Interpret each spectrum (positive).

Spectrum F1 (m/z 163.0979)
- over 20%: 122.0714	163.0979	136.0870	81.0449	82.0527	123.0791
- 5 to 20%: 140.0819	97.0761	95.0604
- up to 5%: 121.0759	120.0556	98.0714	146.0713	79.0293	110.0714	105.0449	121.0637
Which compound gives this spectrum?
Composition C8H11N4+; not identified further. Estimated probability 1.00. Retention time: 393 s.

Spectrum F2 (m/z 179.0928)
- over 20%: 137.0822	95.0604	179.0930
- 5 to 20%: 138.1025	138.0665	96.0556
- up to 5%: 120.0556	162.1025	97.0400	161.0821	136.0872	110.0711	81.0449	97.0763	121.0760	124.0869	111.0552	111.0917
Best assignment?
Assigned ions: 137.0822 C6H9N4+, 95.0604 C5H7N2+. Composition C8H11N4O+; not identified further. Estimated probability 0.96. Retention time: 408 s.

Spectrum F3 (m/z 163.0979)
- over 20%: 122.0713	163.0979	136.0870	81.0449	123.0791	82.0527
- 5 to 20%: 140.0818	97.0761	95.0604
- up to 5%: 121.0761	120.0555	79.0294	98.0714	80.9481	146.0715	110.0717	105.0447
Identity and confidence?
Composition C8H11N4+; not identified further. Estimated probability 1.00. Retention time: 398 s.

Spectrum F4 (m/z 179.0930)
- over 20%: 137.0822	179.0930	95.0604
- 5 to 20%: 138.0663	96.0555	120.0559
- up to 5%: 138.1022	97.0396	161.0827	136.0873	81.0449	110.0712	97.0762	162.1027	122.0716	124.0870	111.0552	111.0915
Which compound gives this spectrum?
Fragment formulas: 138.0663 C6H8N3O+, 137.0822 C6H9N4+, 95.0604 C5H7N2+. Composition C8H11N4O+; not identified further. Estimated probability 0.96. Retention time: 397 s.

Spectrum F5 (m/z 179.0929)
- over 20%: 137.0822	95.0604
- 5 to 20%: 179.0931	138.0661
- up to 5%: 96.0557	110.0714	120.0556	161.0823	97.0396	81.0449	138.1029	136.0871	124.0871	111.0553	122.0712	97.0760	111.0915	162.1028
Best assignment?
Composition C8H11N4O+; not identified further. Estimated probability 1.00. Retention time: 376 s.

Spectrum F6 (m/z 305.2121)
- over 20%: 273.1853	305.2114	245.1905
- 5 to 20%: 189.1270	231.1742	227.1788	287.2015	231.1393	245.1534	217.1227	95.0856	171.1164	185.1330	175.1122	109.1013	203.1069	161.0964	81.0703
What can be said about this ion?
Assigned ions: 273.1853 C18H25O2+, 245.1905 C17H25O+, 189.1270 C13H17O+. Composition C19H29O3+; not identified further. Estimated probability 1.00. Retention time: 363 s.

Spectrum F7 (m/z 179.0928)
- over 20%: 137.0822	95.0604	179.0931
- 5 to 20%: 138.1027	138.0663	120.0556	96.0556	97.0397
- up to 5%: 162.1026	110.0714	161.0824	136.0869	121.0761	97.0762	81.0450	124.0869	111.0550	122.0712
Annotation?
Composition C8H11N4O+; not identified further. Estimated probability 0.96. Retention time: 413 s.

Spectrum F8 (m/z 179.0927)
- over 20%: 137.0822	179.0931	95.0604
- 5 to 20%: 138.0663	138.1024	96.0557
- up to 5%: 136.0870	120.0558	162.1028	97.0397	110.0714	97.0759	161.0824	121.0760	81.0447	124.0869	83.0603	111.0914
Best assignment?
Composition C8H11N4O+; not identified further. Estimated probability 1.00. Retention time: 403 s.

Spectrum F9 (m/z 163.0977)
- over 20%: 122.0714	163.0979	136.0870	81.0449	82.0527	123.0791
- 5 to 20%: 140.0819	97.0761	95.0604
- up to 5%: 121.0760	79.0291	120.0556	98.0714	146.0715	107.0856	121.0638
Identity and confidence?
Composition C8H11N4+; not identified further. Estimated probability 1.00. Retention time: 376 s.

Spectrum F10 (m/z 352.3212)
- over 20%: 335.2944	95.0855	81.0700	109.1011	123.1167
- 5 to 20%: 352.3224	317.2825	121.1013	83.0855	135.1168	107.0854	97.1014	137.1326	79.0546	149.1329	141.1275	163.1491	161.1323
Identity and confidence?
Main product ions: 335.2944 C22H39O2+, 123.1167 C9H15+, 121.1013 C9H13+, 109.1011 C8H13+, 95.0855 C7H11+, 81.0700 C6H9+. Composition C22H42NO2+; not identified further. Estimated probability 1.00. Retention time: 378 s.

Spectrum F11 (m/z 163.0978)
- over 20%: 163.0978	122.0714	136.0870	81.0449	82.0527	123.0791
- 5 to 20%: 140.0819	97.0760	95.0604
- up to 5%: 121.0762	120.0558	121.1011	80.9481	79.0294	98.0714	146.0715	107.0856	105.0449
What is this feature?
Peaks explained: 136.0870 C7H10N3+, 122.0714 C6H8N3+, 97.0760 C5H9N2+, 81.0449 C4H5N2+. Composition C8H11N4+; not identified further. Estimated probability 1.00. Retention time: 404 s.

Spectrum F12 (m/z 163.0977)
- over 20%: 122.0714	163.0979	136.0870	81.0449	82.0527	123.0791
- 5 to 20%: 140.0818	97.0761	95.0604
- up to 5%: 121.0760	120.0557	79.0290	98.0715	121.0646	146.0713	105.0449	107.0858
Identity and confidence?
Fragments: 136.0870 C7H10N3+, 122.0714 C6H8N3+. Composition C8H11N4+; not identified further. Estimated probability 1.00. Retention time: 382 s.

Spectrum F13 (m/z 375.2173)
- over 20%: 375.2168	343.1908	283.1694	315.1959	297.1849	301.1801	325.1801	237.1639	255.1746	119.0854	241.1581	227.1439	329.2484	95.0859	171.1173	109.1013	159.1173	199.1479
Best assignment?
Main product ions: 343.1908 C21H27O4+, 325.1801 C21H25O3+, 315.1959 C20H27O3+, 301.1801 C19H25O3+, 297.1849 C20H25O2+, 283.1694 C19H23O2+. Composition C22H31O5+; not identified further. Estimated probability 1.00. Retention time: 359 s.

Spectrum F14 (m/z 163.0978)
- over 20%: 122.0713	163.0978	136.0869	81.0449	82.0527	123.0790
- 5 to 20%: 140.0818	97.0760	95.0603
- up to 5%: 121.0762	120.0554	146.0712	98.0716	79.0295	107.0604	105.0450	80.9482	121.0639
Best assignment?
Composition C8H11N4+; not identified further. Estimated probability 1.00. Retention time: 409 s.

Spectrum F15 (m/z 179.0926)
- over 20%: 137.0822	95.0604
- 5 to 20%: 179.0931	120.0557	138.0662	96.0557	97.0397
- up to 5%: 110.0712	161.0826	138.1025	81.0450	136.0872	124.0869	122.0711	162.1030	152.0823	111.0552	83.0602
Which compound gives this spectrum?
Composition C8H11N4O+; not identified further. Estimated probability 1.00. Retention time: 371 s.

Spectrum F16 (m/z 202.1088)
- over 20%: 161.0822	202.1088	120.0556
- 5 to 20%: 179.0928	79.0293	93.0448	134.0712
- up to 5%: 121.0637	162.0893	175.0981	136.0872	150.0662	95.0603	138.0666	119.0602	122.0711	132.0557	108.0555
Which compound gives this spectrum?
Fragments: 175.0981 C9H11N4+, 161.0822 C8H9N4+, 134.0712 C7H8N3+, 120.0556 C6H6N3+, 93.0448 C5H5N2+, 79.0293 C4H3N2+. Composition C10H12N5+; not identified further. Estimated probability 0.99. Retention time: 385 s.

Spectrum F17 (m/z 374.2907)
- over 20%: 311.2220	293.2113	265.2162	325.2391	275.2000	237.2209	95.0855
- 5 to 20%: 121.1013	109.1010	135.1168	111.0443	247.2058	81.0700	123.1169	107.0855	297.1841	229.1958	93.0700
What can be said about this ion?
C20H40NO5+; most likely C20H36O5 as [M+NH4]+. No structure assigned. Estimated probability 0.97. Retention time: 371 s.

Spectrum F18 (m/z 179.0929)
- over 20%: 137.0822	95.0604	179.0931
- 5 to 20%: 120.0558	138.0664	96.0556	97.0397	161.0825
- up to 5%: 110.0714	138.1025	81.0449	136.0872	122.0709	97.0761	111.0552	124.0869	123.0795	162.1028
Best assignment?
Composition C8H11N4O+; not identified further. Estimated probability 1.00. Retention time: 387 s.

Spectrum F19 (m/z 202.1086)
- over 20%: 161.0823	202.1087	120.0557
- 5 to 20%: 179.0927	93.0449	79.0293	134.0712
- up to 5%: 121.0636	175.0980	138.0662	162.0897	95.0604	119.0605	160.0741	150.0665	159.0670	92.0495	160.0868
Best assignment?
Composition C10H12N5+; not identified further. Estimated probability 0.99. Retention time: 390 s.

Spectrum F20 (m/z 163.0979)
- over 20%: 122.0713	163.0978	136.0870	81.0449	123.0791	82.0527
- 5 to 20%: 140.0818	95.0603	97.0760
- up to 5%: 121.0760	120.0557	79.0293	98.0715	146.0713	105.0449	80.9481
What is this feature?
Composition C8H11N4+; not identified further. Estimated probability 1.00. Retention time: 414 s.

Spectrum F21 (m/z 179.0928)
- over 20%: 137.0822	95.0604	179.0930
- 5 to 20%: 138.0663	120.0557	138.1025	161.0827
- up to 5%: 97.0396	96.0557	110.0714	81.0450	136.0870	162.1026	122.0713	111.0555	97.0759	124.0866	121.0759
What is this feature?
Assigned ions: 138.0663 C6H8N3O+, 137.0822 C6H9N4+, 95.0604 C5H7N2+. Composition C8H11N4O+; not identified further. Estimated probability 1.00. Retention time: 392 s.

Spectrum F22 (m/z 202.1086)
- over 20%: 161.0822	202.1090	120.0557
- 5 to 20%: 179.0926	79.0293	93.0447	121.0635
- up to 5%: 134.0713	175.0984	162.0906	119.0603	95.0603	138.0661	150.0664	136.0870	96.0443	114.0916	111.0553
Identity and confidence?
Composition C10H12N5+; not identified further. Estimated probability 1.00. Retention time: 411 s.

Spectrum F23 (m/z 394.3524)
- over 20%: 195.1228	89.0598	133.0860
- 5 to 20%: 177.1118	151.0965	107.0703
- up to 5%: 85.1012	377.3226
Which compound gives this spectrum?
C21H48NO5+; most likely C21H44O5 as [M+NH4]+. No structure assigned. Likely class: Organooxygen compounds. Estimated probability 0.98. Retention time: 384 s.
Ranked candidates for C21H44O5 [M+NH4]+: 2-[2-[2-(2-tridecoxyethoxy)ethoxy]ethoxy]ethanol, CCCCCCCCCCCCCOCCOCCOCCOCCO 0.13; 2-[2-[2-(2-tridecan-7-yloxyethoxy)ethoxy]ethoxy]ethanol, CCCCCCC(CCCCCC)OCCOCCOCCOCCO 0.06; CCCCCCCCCCCC(C)OCCOCCOCCOCCO (in silico) 0.04; none of these 0.77

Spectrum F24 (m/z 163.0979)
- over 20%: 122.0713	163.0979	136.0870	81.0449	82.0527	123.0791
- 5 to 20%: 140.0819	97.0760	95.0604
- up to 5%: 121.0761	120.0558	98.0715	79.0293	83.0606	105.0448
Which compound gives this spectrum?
Peaks explained: 136.0870 C7H10N3+, 122.0713 C6H8N3+, 97.0760 C5H9N2+, 95.0604 C5H7N2+, 81.0449 C4H5N2+. Composition C8H11N4+; not identified further. Estimated probability 1.00. Retention time: 371 s.

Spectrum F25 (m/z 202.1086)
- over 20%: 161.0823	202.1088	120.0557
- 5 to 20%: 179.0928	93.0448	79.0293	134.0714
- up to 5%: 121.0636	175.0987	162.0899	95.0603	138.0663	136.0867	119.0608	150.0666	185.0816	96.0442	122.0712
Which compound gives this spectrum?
Composition C10H12N5+; not identified further. Estimated probability 0.99. Retention time: 406 s.

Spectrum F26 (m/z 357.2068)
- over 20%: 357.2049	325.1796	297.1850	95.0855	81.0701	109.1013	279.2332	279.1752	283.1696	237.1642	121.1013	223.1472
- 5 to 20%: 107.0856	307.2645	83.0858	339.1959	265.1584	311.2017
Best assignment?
Fragments: 325.1796 C21H25O3+, 297.1850 C20H25O2+. Composition C22H29O4+; not identified further. Estimated probability 0.98. Retention time: 363 s.

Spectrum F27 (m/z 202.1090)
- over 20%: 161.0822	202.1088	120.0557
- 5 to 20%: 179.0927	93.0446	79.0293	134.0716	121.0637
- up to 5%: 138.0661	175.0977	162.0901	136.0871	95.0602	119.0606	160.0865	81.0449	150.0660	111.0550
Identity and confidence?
Composition C10H12N5+; not identified further. Estimated probability 0.99. Retention time: 401 s.

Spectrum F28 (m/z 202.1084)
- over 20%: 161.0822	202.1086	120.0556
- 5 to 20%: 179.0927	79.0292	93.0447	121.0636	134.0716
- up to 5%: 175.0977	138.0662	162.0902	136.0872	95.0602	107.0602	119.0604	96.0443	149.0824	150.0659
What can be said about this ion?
Composition C10H12N5+; not identified further. Estimated probability 1.00. Retention time: 380 s.

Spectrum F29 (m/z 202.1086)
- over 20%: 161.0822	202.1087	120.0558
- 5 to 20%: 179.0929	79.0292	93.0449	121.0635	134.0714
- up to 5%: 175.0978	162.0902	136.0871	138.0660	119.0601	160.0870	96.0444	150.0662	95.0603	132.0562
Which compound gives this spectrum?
Composition C10H12N5+; not identified further. Estimated probability 1.00. Retention time: 417 s.

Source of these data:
Source given for the study: environmental samples
Instrument: Q Exactive
Sample: material: dissolved organic matter from seawater (PPL extract); method: C18 reverse phase, Q Exactive, positive ESI; extract: solid phase extraction (PPL), methanol; setting: Station M
Title: Lab ETNP 2017 and 2018
